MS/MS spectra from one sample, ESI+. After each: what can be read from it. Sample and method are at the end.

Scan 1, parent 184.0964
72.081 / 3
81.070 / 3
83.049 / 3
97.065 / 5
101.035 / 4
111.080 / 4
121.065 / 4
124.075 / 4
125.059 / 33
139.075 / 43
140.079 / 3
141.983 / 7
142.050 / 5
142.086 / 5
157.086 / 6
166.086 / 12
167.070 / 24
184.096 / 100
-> Ion C9H14NO3+, likely [M+H]+ of C9H13NO3; structure open. Eluted at 10.9 min.
Fragment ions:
72.081 = C4H10N+
81.070 = C6H9+
83.049 = C5H7O+
97.065 = C6H9O+ (loss of C3H5NO2)
111.080 = C7H11O+ (loss of C2H3NO2)
121.065 = C8H9O+ (loss of CH5NO2)
124.075 = C7H10NO+ (loss of C2H4O2)
125.059 = C7H9O2+ (loss of C2H5NO)
139.075 = C8H11O2+ (loss of CH3NO)
142.050 = C6H8NO3+ (loss of C3H6)
142.086 = C7H12NO2+ (loss of C2H2O)
157.086 = C8H13O3+ (loss of HCN)
166.086 = C9H12NO2+ (loss of H2O)
167.070 = C9H11O3+ (loss of NH3)
184.096 = C9H14NO3+ (precursor)
Structure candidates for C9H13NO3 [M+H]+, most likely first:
3-Aipta, CC(=O)C1=C(O)C(C(C)C)NC1=O (15%)
other (85%)

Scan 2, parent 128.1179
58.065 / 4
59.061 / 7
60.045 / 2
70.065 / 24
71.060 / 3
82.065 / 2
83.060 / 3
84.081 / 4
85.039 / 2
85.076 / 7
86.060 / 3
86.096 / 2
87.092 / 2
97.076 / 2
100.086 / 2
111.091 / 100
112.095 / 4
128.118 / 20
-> The ion is C6H14N3+. Eluted at 11.1 min.
Fragment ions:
59.061 = C2H7N2+ (loss of C4H7N)
70.065 = C4H8N+ (loss of C2H6N2)
84.081 = C5H10N+ (loss of CH4N2)
85.076 = C4H9N2+ (loss of C2H5N)
111.091 = C6H11N2+ (loss of NH3)
128.118 = C6H14N3+ (precursor)
Structure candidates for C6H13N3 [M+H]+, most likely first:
2-(2-methyl-4,5-dihydroimidazol-1-yl)ethanamine, CC1=NCCN1CCN (10%)
other (90%)

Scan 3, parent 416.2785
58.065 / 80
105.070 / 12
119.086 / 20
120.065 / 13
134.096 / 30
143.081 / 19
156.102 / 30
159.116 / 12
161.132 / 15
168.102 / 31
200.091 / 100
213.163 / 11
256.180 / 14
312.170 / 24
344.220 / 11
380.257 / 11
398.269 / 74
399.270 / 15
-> Ion C25H38NO4+, likely [M+H]+ of C25H37NO4; structure open. Eluted at 11.0 min.
Fragment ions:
58.065 = C3H8N+
105.070 = C8H9+
119.086 = C9H11+
120.065 = C4H10NO3+
134.096 = C9H12N+
156.102 = C8H14NO2+
159.116 = C12H15+
161.132 = C12H17+
168.102 = C9H14NO2+
200.091 = C9H14NO4+
213.163 = C16H21+
380.257 = C25H34NO2+ (loss of 2 H2O)
398.269 = C25H36NO3+ (loss of H2O)
Structure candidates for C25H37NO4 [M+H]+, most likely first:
CC1CC(C)C2C(C=CC(C3(C)OC3C)C2C(=O)C2=C(O)C(C(C)C)N(C)C2=O)C1 (27%)
other (73%)

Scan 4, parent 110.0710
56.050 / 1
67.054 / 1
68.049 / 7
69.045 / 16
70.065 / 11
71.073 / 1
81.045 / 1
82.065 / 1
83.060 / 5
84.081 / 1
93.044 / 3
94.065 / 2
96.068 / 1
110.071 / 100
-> The ion is C5H8N3+. Eluted at 10.9 min.
Fragment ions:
56.050 = C3H6N+ (loss of C2H2N2)
68.049 = C4H6N+ (loss of CH2N2)
69.045 = C3H5N2+ (loss of C2H3N)
70.065 = C4H8N+ (loss of CN2)
81.045 = C4H5N2+ (loss of CH3N)
83.060 = C4H7N2+ (loss of HCN)
93.044 = C5H5N2+ (loss of NH3)
110.071 = C5H8N3+ (precursor)

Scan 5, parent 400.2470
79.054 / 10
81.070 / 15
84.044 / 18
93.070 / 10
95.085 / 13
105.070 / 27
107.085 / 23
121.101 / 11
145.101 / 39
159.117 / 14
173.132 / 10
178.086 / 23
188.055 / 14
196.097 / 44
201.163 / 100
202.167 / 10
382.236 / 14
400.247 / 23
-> Tentative: Altersetin (C24H33NO4, [M+H]+), CC=CC=CC1C=CC2CC(C)CCC2C1(C)C(O)=C1C(=O)C(C(C)O)N=C1O, or a close isomer. The spectrum does not separate it from CC=CC=CC1C=CC2CC(C)CCC2C1(C)C(=O)c1c(O)[nH]c(C(C)O)c1O. Eluted at 11.1 min.
Fragment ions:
79.054 = C6H7+
81.070 = C6H9+
84.044 = C4H6NO+
93.070 = C7H9+
95.085 = C7H11+
105.070 = C8H9+
107.085 = C8H11+
145.101 = C11H13+
159.117 = C12H15+
173.132 = C13H17+
178.086 = C10H12NO2+
196.097 = C10H14NO3+
201.163 = C15H21+
382.236 = C24H32NO3+ (loss of H2O)
400.247 = C24H34NO4+ (precursor)

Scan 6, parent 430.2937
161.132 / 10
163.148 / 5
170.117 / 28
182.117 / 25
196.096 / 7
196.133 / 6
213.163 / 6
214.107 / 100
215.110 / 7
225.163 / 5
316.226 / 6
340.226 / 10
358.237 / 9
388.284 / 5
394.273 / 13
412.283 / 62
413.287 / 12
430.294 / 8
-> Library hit: CC1(C2C=CC3CC(C)CC(C)C3C2C(=O)c2c(O)c(C(C)CC)n(C)c2O)OC1C; C26H39NO4; [M+H]+. Eluted at 10.8 min.
Fragment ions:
161.132 = C12H17+
163.148 = C12H19+
170.117 = C9H16NO2+
182.117 = C10H16NO2+
196.096 = C10H14NO3+
196.133 = C11H18NO2+
213.163 = C16H21+
214.107 = C10H16NO4+
225.163 = C17H21+
316.226 = C20H30NO2+
340.226 = C22H30NO2+ (loss of C4H10O2)
358.237 = C22H32NO3+ (loss of C4H8O)
388.284 = C24H38NO3+ (loss of C2H2O)
394.273 = C26H36NO2+ (loss of 2 H2O)
412.283 = C26H38NO3+ (loss of H2O)
430.294 = C26H40NO4+ (precursor)

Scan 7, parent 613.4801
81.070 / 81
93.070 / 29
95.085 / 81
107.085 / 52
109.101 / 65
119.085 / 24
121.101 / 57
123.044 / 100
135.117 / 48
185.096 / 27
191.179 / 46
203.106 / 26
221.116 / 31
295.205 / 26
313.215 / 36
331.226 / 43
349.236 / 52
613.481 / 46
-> The ion is best explained as C39H65O5+. Eluted at 11.0 min.
Fragment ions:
81.070 = C6H9+
93.070 = C7H9+
95.085 = C7H11+
107.085 = C8H11+
109.101 = C8H13+
119.085 = C9H11+
123.044 = C7H7O2+
135.117 = C10H15+
185.096 = C13H13O+
191.179 = C14H23+
203.106 = C13H15O2+
221.116 = C13H17O3+
295.205 = C21H27O+
313.215 = C21H29O2+
331.226 = C21H31O3+
349.236 = C21H33O4+
613.481 = C39H65O5+ (precursor)

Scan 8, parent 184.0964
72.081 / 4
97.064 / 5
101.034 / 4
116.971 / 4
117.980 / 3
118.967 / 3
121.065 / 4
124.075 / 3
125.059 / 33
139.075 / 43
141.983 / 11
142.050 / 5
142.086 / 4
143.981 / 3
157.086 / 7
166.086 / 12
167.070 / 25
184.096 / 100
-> The ion is C9H14NO3+. Eluted at 11.1 min.
Fragment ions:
72.081 = C4H10N+
97.064 = C6H9O+ (loss of C3H5NO2)
121.065 = C8H9O+ (loss of CH5NO2)
124.075 = C7H10NO+ (loss of C2H4O2)
125.059 = C7H9O2+ (loss of C2H5NO)
139.075 = C8H11O2+ (loss of CH3NO)
142.050 = C6H8NO3+ (loss of C3H6)
142.086 = C7H12NO2+ (loss of C2H2O)
157.086 = C8H13O3+ (loss of HCN)
166.086 = C9H12NO2+ (loss of H2O)
167.070 = C9H11O3+ (loss of NH3)
184.096 = C9H14NO3+ (precursor)
Structure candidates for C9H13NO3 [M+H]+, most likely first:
3-Aipta, CC(=O)C1=C(O)C(C(C)C)NC1=O (10%)
other (90%)

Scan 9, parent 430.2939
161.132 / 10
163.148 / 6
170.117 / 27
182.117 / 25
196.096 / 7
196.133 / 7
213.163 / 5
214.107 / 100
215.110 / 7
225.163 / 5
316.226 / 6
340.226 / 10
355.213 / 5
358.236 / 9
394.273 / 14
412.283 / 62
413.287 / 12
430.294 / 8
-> C26H39NO4, [M+H]+, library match (level 2). SMILES c1(O)c(C(=O)C2C3C(C)CC(C)CC3C=CC2C2(C)OC2C)c(O)c(C(C)CC)n1C A positional isomer or stereoisomer could give the same spectrum. Eluted at 11.0 min.
Fragment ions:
161.132 = C12H17+
163.148 = C12H19+
170.117 = C9H16NO2+
182.117 = C10H16NO2+
196.096 = C10H14NO3+
196.133 = C11H18NO2+
213.163 = C16H21+
214.107 = C10H16NO4+
225.163 = C17H21+
316.226 = C20H30NO2+
340.226 = C22H30NO2+ (loss of C4H10O2)
358.236 = C22H32NO3+ (loss of C4H8O)
394.273 = C26H36NO2+ (loss of 2 H2O)
412.283 = C26H38NO3+ (loss of H2O)
430.294 = C26H40NO4+ (precursor)

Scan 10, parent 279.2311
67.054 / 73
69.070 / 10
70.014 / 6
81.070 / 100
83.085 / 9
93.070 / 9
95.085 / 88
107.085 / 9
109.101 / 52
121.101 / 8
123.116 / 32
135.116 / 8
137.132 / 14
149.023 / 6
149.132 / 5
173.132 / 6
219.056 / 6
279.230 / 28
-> The ion is C18H31O2+. Eluted at 11.0 min.
Fragment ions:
67.054 = C5H7+
69.070 = C5H9+
81.070 = C6H9+
83.085 = C6H11+
93.070 = C7H9+
95.085 = C7H11+
107.085 = C8H11+
109.101 = C8H13+
123.116 = C9H15+
135.116 = C10H15+
137.132 = C10H17+
149.132 = C11H17+
279.230 = C18H31O2+ (precursor)

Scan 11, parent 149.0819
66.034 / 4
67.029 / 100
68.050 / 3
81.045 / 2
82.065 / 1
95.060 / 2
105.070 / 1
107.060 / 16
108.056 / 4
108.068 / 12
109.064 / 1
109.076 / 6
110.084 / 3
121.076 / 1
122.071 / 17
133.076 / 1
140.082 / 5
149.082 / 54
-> The ion is C7H9N4+. Eluted at 11.0 min.
Fragment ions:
66.034 = C4H4N+ (loss of C3H5N3)
67.029 = C3H3N2+ (loss of C4H6N2)
107.060 = C6H7N2+ (loss of CH2N2)
108.056 = C5H6N3+ (loss of C2H3N)
108.068 = C6H8N2+•
109.076 = C6H9N2+ (loss of CN2)
122.071 = C6H8N3+ (loss of HCN)
149.082 = C7H9N4+ (precursor)

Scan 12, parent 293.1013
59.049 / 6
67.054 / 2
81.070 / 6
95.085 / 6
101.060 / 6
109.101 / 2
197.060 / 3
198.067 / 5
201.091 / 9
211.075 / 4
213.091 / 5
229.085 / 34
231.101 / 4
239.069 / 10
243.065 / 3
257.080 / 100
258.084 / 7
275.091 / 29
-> [M+H]+ of Altenuene (C15H16O6); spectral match. COc1cc(O)c2c(c1)C1=CC(O)C(O)CC1(C)OC2=O. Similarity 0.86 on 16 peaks. Eluted at 10.9 min.
Fragment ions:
197.060 = C13H9O2+ (loss of C2H8O4)
201.091 = C13H13O2+ (loss of C2H4O4)
211.075 = C14H11O2+ (loss of CH6O4)
213.091 = C14H13O2+ (loss of CH4O4)
229.085 = C14H13O3+ (loss of CH2O2 + H2O)
231.101 = C14H15O3+ (loss of CH2O3)
239.069 = C15H11O3+ (loss of 3 H2O)
257.080 = C15H13O4+ (loss of 2 H2O)
275.091 = C15H15O5+ (loss of H2O)

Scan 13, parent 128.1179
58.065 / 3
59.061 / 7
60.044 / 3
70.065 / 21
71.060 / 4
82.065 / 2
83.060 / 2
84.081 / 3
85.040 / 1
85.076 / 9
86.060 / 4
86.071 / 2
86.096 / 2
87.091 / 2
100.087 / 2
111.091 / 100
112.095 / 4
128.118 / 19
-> The ion is C6H14N3+. Eluted at 10.8 min.
Fragment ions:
59.061 = C2H7N2+ (loss of C4H7N)
70.065 = C4H8N+ (loss of C2H6N2)
85.076 = C4H9N2+ (loss of C2H5N)
111.091 = C6H11N2+ (loss of NH3)
128.118 = C6H14N3+ (precursor)
Structure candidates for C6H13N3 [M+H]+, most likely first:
2-(2-methyl-4,5-dihydroimidazol-1-yl)ethanamine, CC1=NCCN1CCN (10%)
other (90%)

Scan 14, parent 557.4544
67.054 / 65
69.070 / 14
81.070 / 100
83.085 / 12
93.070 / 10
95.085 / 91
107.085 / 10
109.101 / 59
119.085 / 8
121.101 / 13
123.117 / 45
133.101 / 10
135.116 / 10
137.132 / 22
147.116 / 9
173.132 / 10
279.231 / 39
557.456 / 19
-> The ion is C36H61O4+. Eluted at 11.0 min.
Fragment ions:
67.054 = C5H7+
69.070 = C5H9+
81.070 = C6H9+
83.085 = C6H11+
93.070 = C7H9+
95.085 = C7H11+
107.085 = C8H11+
109.101 = C8H13+
119.085 = C9H11+
123.117 = C9H15+
133.101 = C10H13+
135.116 = C10H15+
137.132 = C10H17+
147.116 = C11H15+
173.132 = C13H17+
279.231 = C18H31O2+
557.456 = C36H61O4+ (precursor)

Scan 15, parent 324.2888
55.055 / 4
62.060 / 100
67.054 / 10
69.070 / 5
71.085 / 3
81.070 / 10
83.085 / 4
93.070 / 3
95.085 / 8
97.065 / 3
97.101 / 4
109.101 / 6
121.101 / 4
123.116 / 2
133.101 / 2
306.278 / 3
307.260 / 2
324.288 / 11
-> The ion is C20H38NO2+. Likely class: Organonitrogen compounds. Eluted at 11.0 min.
Fragment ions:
55.055 = C4H7+
62.060 = C2H8NO+
67.054 = C5H7+
69.070 = C5H9+
81.070 = C6H9+
95.085 = C7H11+
109.101 = C8H13+
324.288 = C20H38NO2+ (precursor)

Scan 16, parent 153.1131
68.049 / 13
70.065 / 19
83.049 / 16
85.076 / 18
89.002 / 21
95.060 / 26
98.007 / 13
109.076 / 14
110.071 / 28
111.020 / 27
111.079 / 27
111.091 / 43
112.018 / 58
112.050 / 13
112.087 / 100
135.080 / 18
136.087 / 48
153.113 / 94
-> The ion is C7H13N4+. Eluted at 10.9 min.
Fragment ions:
68.049 = C4H6N+ (loss of C3H7N3)
70.065 = C4H8N+ (loss of C3H5N3)
85.076 = C4H9N2+ (loss of C3H4N2)
95.060 = C5H7N2+ (loss of C2H6N2)
109.076 = C6H9N2+ (loss of CH4N2)
110.071 = C5H8N3+ (loss of C2H5N)
111.091 = C6H11N2+ (loss of CH2N2)
112.087 = C5H10N3+ (loss of C2H3N)
136.087 = C7H10N3+ (loss of NH3)
153.113 = C7H13N4+ (precursor)

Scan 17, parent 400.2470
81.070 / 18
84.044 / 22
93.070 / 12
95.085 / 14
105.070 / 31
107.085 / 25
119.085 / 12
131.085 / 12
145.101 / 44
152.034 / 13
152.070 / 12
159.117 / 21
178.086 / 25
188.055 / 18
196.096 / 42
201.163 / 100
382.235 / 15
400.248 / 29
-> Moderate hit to Altersetin, CC=CC=CC1C=CC2CC(C)CCC2C1(C)C(O)=C1C(=O)C(C(C)O)N=C1O; C24H33NO4 as [M+H]+. The formula is firmer than the structure. Alternative with the same formula: CC=CC=CC1C=CC2CC(C)CCC2C1(C)C(=O)c1c(O)[nH]c(C(C)O)c1O. Eluted at 10.9 min.
Fragment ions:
81.070 = C6H9+
84.044 = C4H6NO+
93.070 = C7H9+
95.085 = C7H11+
105.070 = C8H9+
107.085 = C8H11+
119.085 = C9H11+
131.085 = C10H11+
145.101 = C11H13+
152.034 = C7H6NO3+
152.070 = C8H10NO2+
159.117 = C12H15+
178.086 = C10H12NO2+
196.096 = C10H14NO3+
201.163 = C15H21+
382.235 = C24H32NO3+ (loss of H2O)
400.248 = C24H34NO4+ (precursor)

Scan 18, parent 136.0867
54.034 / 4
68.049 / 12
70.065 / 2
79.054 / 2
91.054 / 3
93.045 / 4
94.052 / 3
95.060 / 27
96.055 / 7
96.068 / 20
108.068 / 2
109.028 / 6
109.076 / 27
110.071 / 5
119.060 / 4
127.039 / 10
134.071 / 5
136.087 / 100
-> The ion is C7H10N3+. Eluted at 11.1 min.
Fragment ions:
54.034 = C3H4N+ (loss of C4H6N2)
68.049 = C4H6N+ (loss of C3H4N2)
70.065 = C4H8N+ (loss of C3H2N2)
79.054 = C6H7+ (loss of CH3N3)
93.045 = C5H5N2+ (loss of C2H5N)
95.060 = C5H7N2+ (loss of C2H3N)
96.055 = C4H6N3+ (loss of C3H4)
109.076 = C6H9N2+ (loss of HCN)
110.071 = C5H8N3+ (loss of C2H2)
119.060 = C7H7N2+ (loss of NH3)
136.087 = C7H10N3+ (precursor)

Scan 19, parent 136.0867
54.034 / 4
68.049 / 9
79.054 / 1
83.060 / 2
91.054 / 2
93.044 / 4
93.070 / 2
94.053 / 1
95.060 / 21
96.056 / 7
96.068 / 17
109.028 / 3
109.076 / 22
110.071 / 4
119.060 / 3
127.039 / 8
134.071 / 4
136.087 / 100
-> The ion is C7H10N3+. Eluted at 10.9 min.
Fragment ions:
54.034 = C3H4N+ (loss of C4H6N2)
68.049 = C4H6N+ (loss of C3H4N2)
79.054 = C6H7+ (loss of CH3N3)
83.060 = C4H7N2+ (loss of C3H3N)
93.044 = C5H5N2+ (loss of C2H5N)
95.060 = C5H7N2+ (loss of C2H3N)
96.056 = C4H6N3+ (loss of C3H4)
109.076 = C6H9N2+ (loss of HCN)
110.071 = C5H8N3+ (loss of C2H2)
119.060 = C7H7N2+ (loss of NH3)
136.087 = C7H10N3+ (precursor)

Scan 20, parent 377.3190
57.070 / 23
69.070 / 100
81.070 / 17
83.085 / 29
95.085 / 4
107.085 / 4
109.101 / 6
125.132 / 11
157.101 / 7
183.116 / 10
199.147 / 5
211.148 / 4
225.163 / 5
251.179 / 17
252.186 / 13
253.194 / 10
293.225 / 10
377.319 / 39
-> The ion is C28H41+. Eluted at 11.0 min.
Fragment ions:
57.070 = C4H9+
69.070 = C5H9+
81.070 = C6H9+
83.085 = C6H11+
95.085 = C7H11+
107.085 = C8H11+
109.101 = C8H13+
125.132 = C9H17+
157.101 = C12H13+
183.116 = C14H15+
199.147 = C15H19+
211.148 = C16H19+
225.163 = C17H21+
251.179 = C19H23+
252.186 = C19H24+•
253.194 = C19H25+
293.225 = C22H29+ (loss of C6H12)
377.319 = C28H41+ (precursor)

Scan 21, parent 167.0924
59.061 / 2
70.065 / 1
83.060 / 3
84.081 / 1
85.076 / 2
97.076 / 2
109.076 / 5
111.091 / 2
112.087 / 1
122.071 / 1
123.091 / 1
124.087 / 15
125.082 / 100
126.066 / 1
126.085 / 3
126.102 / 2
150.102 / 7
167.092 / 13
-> Ion C7H11N4O+, likely [M+H]+ of C7H10N4O; structure open. Likely class: Organonitrogen compounds. Eluted at 11.0 min.
Fragment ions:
109.076 = C6H9N2+ (loss of CH2N2O)
124.087 = C6H10N3+ (loss of HNCO)
125.082 = C5H9N4+ (loss of C2H2O)
167.092 = C7H11N4O+ (precursor)
Structure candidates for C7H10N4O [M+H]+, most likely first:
CC(=O)Nc1nc(C)nc(C)n1 (in silico) (6%)
CC(=O)Nc1nnc(C)c(C)n1 (in silico) (5%)
N-[6-(methylamino)pyrimidin-4-yl]acetamide, CNc1cc(NC(C)=O)ncn1 (4%)
other (85%)

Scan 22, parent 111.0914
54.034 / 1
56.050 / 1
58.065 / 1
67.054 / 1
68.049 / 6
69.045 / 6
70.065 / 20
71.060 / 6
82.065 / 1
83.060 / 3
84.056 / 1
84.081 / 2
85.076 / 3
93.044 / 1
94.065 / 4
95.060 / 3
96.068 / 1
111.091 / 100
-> The ion is C6H11N2+. Eluted at 10.9 min.
Fragment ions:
54.034 = C3H4N+ (loss of C3H7N)
56.050 = C3H6N+ (loss of C3H5N)
68.049 = C4H6N+ (loss of C2H5N)
69.045 = C3H5N2+ (loss of C3H6)
70.065 = C4H8N+ (loss of C2H3N)
71.060 = C3H7N2+ (loss of C3H4)
82.065 = C5H8N+ (loss of CH3N)
83.060 = C4H7N2+ (loss of C2H4)
84.081 = C5H10N+ (loss of HCN)
85.076 = C4H9N2+ (loss of C2H2)
94.065 = C6H8N+ (loss of NH3)
95.060 = C5H7N2+ (loss of CH4)
111.091 = C6H11N2+ (precursor)

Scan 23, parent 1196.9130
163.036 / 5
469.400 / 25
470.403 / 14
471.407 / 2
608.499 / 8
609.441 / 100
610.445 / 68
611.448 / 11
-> Unknown. Eluted at 10.8 min.

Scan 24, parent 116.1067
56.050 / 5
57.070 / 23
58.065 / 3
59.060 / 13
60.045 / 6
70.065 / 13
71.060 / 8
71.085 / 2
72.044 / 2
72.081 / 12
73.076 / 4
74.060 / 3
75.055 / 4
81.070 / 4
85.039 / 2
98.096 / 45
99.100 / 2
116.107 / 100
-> The ion is C6H14NO+. Eluted at 10.9 min.
Fragment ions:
56.050 = C3H6N+ (loss of C3H8O)
57.070 = C4H9+ (loss of C2H5NO)
58.065 = C3H8N+ (loss of C3H6O)
60.045 = C2H6NO+ (loss of C4H8)
70.065 = C4H8N+ (loss of C2H6O)
71.085 = C5H11+ (loss of CH3NO)
72.044 = C3H6NO+ (loss of C3H8)
72.081 = C4H10N+ (loss of C2H4O)
74.060 = C3H8NO+ (loss of C3H6)
81.070 = C6H9+ (loss of H2O + NH3)
98.096 = C6H12N+ (loss of H2O)
116.107 = C6H14NO+ (precursor)

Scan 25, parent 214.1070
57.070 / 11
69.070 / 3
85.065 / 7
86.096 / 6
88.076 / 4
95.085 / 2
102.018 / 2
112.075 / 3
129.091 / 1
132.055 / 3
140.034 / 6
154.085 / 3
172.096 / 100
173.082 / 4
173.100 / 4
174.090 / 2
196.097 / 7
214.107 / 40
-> The ion is C10H16NO4+. Eluted at 10.9 min.
Fragment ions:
57.070 = C4H9+
85.065 = C5H9O+
86.096 = C5H12N+
140.034 = C6H6NO3+ (loss of C4H10O)
172.096 = C8H14NO3+ (loss of C2H2O)
196.097 = C10H14NO3+ (loss of H2O)
214.107 = C10H16NO4+ (precursor)

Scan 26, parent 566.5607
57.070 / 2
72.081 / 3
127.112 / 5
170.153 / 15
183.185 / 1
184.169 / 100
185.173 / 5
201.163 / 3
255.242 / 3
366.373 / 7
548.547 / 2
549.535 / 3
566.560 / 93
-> Ion C35H72N3O2+, likely [M+H]+ of C35H71N3O2; structure open. Likely class: Fatty Acyls. Eluted at 10.9 min.
Fragment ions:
127.112 = C8H15O+
170.153 = C10H20NO+
184.169 = C11H22NO+
366.373 = C24H48NO+
566.560 = C35H72N3O2+ (precursor)
Structure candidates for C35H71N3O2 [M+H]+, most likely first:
CCCCCCCCCCCCCCCCCCCC(=O)NCCCCNCCCNC(=O)CCCCCCC (in silico) (14%)
other (86%)

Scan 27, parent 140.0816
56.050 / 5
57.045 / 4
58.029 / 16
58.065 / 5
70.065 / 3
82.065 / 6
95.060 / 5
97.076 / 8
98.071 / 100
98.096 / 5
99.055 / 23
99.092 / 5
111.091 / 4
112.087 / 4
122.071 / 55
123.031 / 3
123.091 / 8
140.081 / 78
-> Ion C6H10N3O+, likely [M+H]+ of C6H9N3O; structure open. Eluted at 10.8 min.
Fragment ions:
56.050 = C3H6N+ (loss of C3H4N2O)
58.029 = C2H4NO+ (loss of C4H6N2)
58.065 = C3H8N+ (loss of C3H2N2O)
82.065 = C5H8N+ (loss of CH2N2O)
95.060 = C5H7N2+ (loss of CH3NO)
97.076 = C5H9N2+ (loss of HNCO)
98.071 = C4H8N3+ (loss of C2H2O)
99.055 = C4H7N2O+ (loss of C2H3N)
122.071 = C6H8N3+ (loss of H2O)
140.081 = C6H10N3O+ (precursor)

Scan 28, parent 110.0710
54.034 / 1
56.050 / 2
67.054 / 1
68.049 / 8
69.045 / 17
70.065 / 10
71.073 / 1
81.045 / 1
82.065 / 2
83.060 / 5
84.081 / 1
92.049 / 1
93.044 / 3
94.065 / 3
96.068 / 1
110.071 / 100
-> The ion is C5H8N3+. Eluted at 11.1 min.
Fragment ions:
56.050 = C3H6N+ (loss of C2H2N2)
68.049 = C4H6N+ (loss of CH2N2)
69.045 = C3H5N2+ (loss of C2H3N)
70.065 = C4H8N+ (loss of CN2)
81.045 = C4H5N2+ (loss of CH3N)
83.060 = C4H7N2+ (loss of HCN)
93.044 = C5H5N2+ (loss of NH3)
110.071 = C5H8N3+ (precursor)

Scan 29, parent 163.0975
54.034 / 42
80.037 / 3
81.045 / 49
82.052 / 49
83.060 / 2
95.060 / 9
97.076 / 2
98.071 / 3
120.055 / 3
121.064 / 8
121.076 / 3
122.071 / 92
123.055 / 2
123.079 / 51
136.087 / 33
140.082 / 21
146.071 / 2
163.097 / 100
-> The ion is C8H11N4+. Eluted at 11.1 min.
Fragment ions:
54.034 = C3H4N+
81.045 = C4H5N2+ (loss of C4H6N2)
95.060 = C5H7N2+ (loss of C3H4N2)
122.071 = C6H8N3+ (loss of C2H3N)
123.079 = C6H9N3+•
136.087 = C7H10N3+ (loss of HCN)
163.097 = C8H11N4+ (precursor)

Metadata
Species: Alternaria
Instrument: Q Exactive
Preparation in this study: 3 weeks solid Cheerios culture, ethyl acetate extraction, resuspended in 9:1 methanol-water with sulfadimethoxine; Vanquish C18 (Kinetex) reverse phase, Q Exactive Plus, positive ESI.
Time: 3 weeks
Extract: ethyl acetate
Material: fungal culture extract
Method: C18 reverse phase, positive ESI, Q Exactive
Project: Chemical and Genetic Fungal Diversity
Repository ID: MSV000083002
